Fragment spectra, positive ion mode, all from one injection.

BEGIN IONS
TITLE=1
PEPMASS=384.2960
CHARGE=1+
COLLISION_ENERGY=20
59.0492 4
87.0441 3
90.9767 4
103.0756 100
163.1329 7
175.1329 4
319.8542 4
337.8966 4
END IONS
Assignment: Likely formula C18H38O7 ([M+NH4]+, ion C18H42NO7+). Class: Organooxygen compounds. Estimated probability 0.92.
Chance of each structure for C18H38O7 [M+NH4]+: 0.21 CCCCOCCOCCOCOCOCCOCCOCCCC (in silico); 0.79 none of these
Fragment ions: 163.1329 C8H19O3+; 103.0756 C5H11O2+; 59.0492 C3H7O+

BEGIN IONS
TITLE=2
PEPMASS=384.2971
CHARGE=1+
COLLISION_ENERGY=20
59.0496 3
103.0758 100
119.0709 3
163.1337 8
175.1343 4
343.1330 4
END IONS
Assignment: Likely formula C18H38O7 ([M+NH4]+, ion C18H42NO7+). Class: Organooxygen compounds. Estimated probability 0.92.
Chance of each structure for C18H38O7 [M+NH4]+: 0.21 CCCCOCCOCCOCOCOCCOCCOCCCC (in silico); 0.79 none of these
Fragment ions: 163.1337 C8H19O3+; 103.0758 C5H11O2+

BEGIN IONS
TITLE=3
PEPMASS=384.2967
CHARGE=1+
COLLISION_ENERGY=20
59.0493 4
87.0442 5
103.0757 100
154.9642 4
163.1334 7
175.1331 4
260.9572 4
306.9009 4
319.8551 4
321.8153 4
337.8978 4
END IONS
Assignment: Likely formula C18H38O7 ([M+NH4]+, ion C18H42NO7+). Class: Organooxygen compounds. Estimated probability 0.92.
Chance of each structure for C18H38O7 [M+NH4]+: 0.21 CCCCOCCOCCOCOCOCCOCCOCCCC (in silico); 0.79 none of these
Fragment ions: 175.1331 C9H19O3+; 163.1334 C8H19O3+; 103.0757 C5H11O2+; 87.0442 C4H7O2+

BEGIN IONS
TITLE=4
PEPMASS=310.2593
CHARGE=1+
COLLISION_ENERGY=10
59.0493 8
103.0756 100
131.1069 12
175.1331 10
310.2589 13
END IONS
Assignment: Likely formula C15H32O5 ([M+NH4]+, ion C15H36NO5+). Class: Organooxygen compounds. Estimated probability 0.94.
Chance of each structure for C15H32O5 [M+NH4]+: 0.19 CCCCOCCOCCOCOCCOCCCC (in silico); 0.81 none of these
Fragment ions: 310.2589 C15H36NO5+ precursor; 131.1069 C7H15O2+; 103.0756 C5H11O2+; 59.0493 C3H7O+

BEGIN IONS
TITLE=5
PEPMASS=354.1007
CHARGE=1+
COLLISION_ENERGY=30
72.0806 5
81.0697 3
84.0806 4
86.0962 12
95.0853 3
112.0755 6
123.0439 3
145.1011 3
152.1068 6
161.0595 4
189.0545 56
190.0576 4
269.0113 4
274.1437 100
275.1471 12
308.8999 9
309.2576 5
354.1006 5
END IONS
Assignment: Likely formula C16H19NO6S ([M+H]+, ion C16H20NO6S+). Estimated probability 0.96.
Chance of each structure for C16H19NO6S [M+H]+: 0.06 O=C(C=CC=Cc1ccc(OS(=O)(=O)O)c(O)c1)N1CCCCC1 (in silico); 0.05 O=C(C=CC=Cc1ccc(O)c(OS(=O)(=O)O)c1)N1CCCCC1 (in silico); 0.89 none of these
Fragment ions: 354.1006 C16H20NO6S+ precursor; 274.1437 C16H20NO3+ loss of SO3; 189.0545 C11H9O3+; 152.1068 C9H14NO+; 112.0755 C6H10NO+; 86.0962 C5H12N+; 72.0806 C4H10N+

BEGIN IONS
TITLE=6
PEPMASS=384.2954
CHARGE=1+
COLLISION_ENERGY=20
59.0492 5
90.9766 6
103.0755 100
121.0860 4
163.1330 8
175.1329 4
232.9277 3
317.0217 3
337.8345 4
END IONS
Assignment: Likely formula C18H38O7 ([M+NH4]+, ion C18H42NO7+). Class: Organooxygen compounds. Estimated probability 0.90.
Chance of each structure for C18H38O7 [M+NH4]+: 0.21 CCCCOCCOCCOCOCOCCOCCOCCCC (in silico); 0.79 none of these
Fragment ions: 175.1329 C9H19O3+; 163.1330 C8H19O3+; 103.0755 C5H11O2+; 59.0492 C3H7O+

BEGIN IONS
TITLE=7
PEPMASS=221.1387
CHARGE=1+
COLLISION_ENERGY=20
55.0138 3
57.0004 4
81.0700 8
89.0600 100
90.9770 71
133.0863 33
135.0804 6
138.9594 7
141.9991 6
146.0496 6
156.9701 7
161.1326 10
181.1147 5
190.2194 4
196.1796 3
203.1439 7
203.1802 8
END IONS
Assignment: Likely formula C10H20O5 ([M+H]+, ion C10H21O5+). Class: Organooxygen compounds. Estimated probability 0.90.
Chance of each structure for C10H20O5 [M+H]+: 0.38 15-Crown-5, C1COCCOCCOCCOCCO1; 0.62 none of these
Fragment ions: 135.0804 C9H11O+ loss of CH10O4; 133.0863 C6H13O3+ loss of C4H8O2; 89.0600 C4H9O2+; 81.0700 C6H9+

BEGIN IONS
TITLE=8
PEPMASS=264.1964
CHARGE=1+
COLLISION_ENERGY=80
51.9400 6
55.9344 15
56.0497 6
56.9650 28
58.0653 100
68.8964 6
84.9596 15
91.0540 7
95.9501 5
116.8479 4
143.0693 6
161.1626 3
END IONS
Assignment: Likely formula C16H25NO2 ([M+H]+, ion C16H26NO2+). Estimated probability 0.94.
Chance of each structure for C16H25NO2 [M+H]+: 0.29 Tramadol, COc1cccc(C2(O)CCCCC2CN(C)C)c1; 0.11 Desvenlafaxine, CN(C)CC(c1ccc(O)cc1)C1(O)CCCCC1; 0.04 CC1CCC(CN(C)C)C(O)(c2cccc(O)c2)C1; 0.56 none of these
Fragment ions: 91.0540 C7H7+; 58.0653 C3H8N+; 56.0497 C3H6N+

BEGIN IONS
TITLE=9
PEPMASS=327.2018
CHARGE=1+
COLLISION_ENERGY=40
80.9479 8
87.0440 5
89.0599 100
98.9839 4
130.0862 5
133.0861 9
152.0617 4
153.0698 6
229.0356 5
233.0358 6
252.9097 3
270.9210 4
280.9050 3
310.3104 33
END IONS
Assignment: C14H30O8, seen as [M+H]+; assigned to heptaethylene glycol, OCCOCCOCCOCCOCCOCCOCCO. Class: Organooxygen compounds. Estimated probability 0.92.
Chance of each structure for C14H30O8 [M+H]+: 0.92 heptaethylene glycol, OCCOCCOCCOCCOCCOCCOCCO; 0.08 none of these
Fragment ions: 153.0698 C12H9+; 133.0861 C6H13O3+ (*CCOCCOCCO); 89.0599 C4H9O2+ (*CCOCCO); 87.0440 C4H7O2+

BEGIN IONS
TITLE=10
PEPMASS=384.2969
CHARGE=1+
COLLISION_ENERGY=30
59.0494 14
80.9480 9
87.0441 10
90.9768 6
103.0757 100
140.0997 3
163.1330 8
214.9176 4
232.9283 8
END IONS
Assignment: Likely formula C18H38O7 ([M+NH4]+, ion C18H42NO7+). Class: Organooxygen compounds. Estimated probability 0.91.
Chance of each structure for C18H38O7 [M+NH4]+: 0.21 CCCCOCCOCCOCOCOCCOCCOCCCC (in silico); 0.79 none of these
Fragment ions: 163.1330 C8H19O3+; 103.0757 C5H11O2+; 87.0441 C4H7O2+; 59.0494 C3H7O+

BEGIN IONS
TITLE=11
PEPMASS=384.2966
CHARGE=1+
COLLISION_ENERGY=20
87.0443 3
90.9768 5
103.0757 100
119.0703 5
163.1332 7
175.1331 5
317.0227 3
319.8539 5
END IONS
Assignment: Likely formula C18H38O7 ([M+NH4]+, ion C18H42NO7+). Class: Organooxygen compounds. Estimated probability 0.90.
Chance of each structure for C18H38O7 [M+NH4]+: 0.21 CCCCOCCOCCOCOCOCCOCCOCCCC (in silico); 0.79 none of these
Fragment ions: 175.1331 C9H19O3+; 163.1332 C8H19O3+; 119.0703 C5H11O3+; 103.0757 C5H11O2+

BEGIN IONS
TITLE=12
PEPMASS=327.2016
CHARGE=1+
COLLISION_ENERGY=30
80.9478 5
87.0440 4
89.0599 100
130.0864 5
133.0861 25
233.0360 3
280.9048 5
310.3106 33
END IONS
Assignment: C14H30O8, seen as [M+H]+; assigned to heptaethylene glycol, OCCOCCOCCOCCOCCOCCOCCO. Class: Organooxygen compounds. Estimated probability 0.94.
Chance of each structure for C14H30O8 [M+H]+: 0.94 heptaethylene glycol, OCCOCCOCCOCCOCCOCCOCCO; 0.06 none of these
Fragment ions: 133.0861 C6H13O3+ (*CCOCCOCCO); 89.0599 C4H9O2+ (*CCOCCO)

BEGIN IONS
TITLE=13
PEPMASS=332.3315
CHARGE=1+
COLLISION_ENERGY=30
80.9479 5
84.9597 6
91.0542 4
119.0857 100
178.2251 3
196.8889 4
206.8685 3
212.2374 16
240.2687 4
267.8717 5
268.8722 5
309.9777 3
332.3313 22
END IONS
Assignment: Likely formula C23H42N ([M]+, ion C23H42N+). Estimated probability 0.95.
Chance of each structure for C23H42N [M]+: 0.30 dodecyl-[(4-ethylphenyl)methyl]-dimethylazanium, CCCCCCCCCCCC[N+](C)(C)Cc1ccc(CC)cc1; 0.70 none of these
Fragment ions: 332.3313 C23H42N+ precursor; 240.2687 C16H34N+ loss of C7H8; 212.2374 C14H30N+; 119.0857 C9H11+; 91.0542 C7H7+

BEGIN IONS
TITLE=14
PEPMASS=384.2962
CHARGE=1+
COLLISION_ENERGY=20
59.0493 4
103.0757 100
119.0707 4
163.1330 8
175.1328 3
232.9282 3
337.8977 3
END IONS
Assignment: Likely formula C18H38O7 ([M+NH4]+, ion C18H42NO7+). Class: Organooxygen compounds. Estimated probability 0.92.
Chance of each structure for C18H38O7 [M+NH4]+: 0.21 CCCCOCCOCCOCOCOCCOCCOCCCC (in silico); 0.79 none of these
Fragment ions: 163.1330 C8H19O3+; 103.0757 C5H11O2+

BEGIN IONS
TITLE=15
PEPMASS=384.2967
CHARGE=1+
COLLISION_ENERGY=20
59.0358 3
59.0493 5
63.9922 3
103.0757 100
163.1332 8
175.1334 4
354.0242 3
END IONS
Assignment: Likely formula C18H38O7 ([M+NH4]+, ion C18H42NO7+). Class: Organooxygen compounds. Estimated probability 0.91.
Chance of each structure for C18H38O7 [M+NH4]+: 0.21 CCCCOCCOCCOCOCOCCOCCOCCCC (in silico); 0.79 none of these
Fragment ions: 175.1334 C9H19O3+; 163.1332 C8H19O3+; 103.0757 C5H11O2+; 59.0493 C3H7O+

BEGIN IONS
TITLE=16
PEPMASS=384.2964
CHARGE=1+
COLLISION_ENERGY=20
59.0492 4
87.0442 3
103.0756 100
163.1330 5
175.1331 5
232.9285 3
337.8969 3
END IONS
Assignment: Likely formula C18H38O7 ([M+NH4]+, ion C18H42NO7+). Class: Organooxygen compounds. Estimated probability 0.92.
Chance of each structure for C18H38O7 [M+NH4]+: 0.21 CCCCOCCOCCOCOCOCCOCCOCCCC (in silico); 0.79 none of these
Fragment ions: 175.1331 C9H19O3+; 163.1330 C8H19O3+; 103.0756 C5H11O2+

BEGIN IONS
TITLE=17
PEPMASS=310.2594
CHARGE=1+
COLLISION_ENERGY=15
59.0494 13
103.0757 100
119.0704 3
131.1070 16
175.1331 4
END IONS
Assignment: Likely formula C15H32O5 ([M+NH4]+, ion C15H36NO5+). Class: Organooxygen compounds. Estimated probability 0.95.
Chance of each structure for C15H32O5 [M+NH4]+: 0.19 CCCCOCCOCCOCOCCOCCCC (in silico); 0.81 none of these
Fragment ions: 131.1070 C7H15O2+; 103.0757 C5H11O2+; 59.0494 C3H7O+

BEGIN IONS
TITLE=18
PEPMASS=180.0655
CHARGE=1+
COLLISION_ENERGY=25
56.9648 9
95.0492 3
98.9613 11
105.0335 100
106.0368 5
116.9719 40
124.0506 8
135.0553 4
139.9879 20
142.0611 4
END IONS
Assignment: Composition C9H10NO3+; not identified further. Class: Benzene and substituted derivatives. Estimated probability 1.00.
Fragment ions: 105.0335 C7H5O+ loss of C2H5NO2

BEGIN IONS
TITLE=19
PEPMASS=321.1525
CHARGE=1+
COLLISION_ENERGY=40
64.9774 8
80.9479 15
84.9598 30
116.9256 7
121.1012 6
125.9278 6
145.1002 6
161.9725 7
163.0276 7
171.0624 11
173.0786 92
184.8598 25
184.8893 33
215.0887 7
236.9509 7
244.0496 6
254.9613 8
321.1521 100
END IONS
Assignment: Likely formula C12H26O8 ([M+Na]+, ion C12H26NaO8+). Class: Organooxygen compounds. Estimated probability 0.92.
Chance of each structure for C12H26O8 [M+Na]+: 0.08 OCCOCCOCCOCC(O)OCCOCCO; 0.07 OCCOCCOCCOC(CO)OCCOCCO (in silico); 0.04 OCCOCCOCCOC(O)COCCOCCO (in silico); 0.81 none of these
Fragment ions: 321.1521 C12H26NaO8+ precursor; 215.0887 C8H16NaO5+; 173.0786 C6H14NaO4+; 171.0624 C6H12NaO4+; 121.1012 C9H13+

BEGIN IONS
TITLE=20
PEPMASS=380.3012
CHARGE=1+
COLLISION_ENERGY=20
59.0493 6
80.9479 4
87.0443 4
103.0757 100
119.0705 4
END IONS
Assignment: Best ion formula, uncertain: C19H42NO6+. Estimated probability 0.82.
Fragment ions: 103.0757 C5H11O2+; 87.0443 C4H7O2+; 59.0493 C3H7O+

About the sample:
Source given for the study: Homo sapiens
Project: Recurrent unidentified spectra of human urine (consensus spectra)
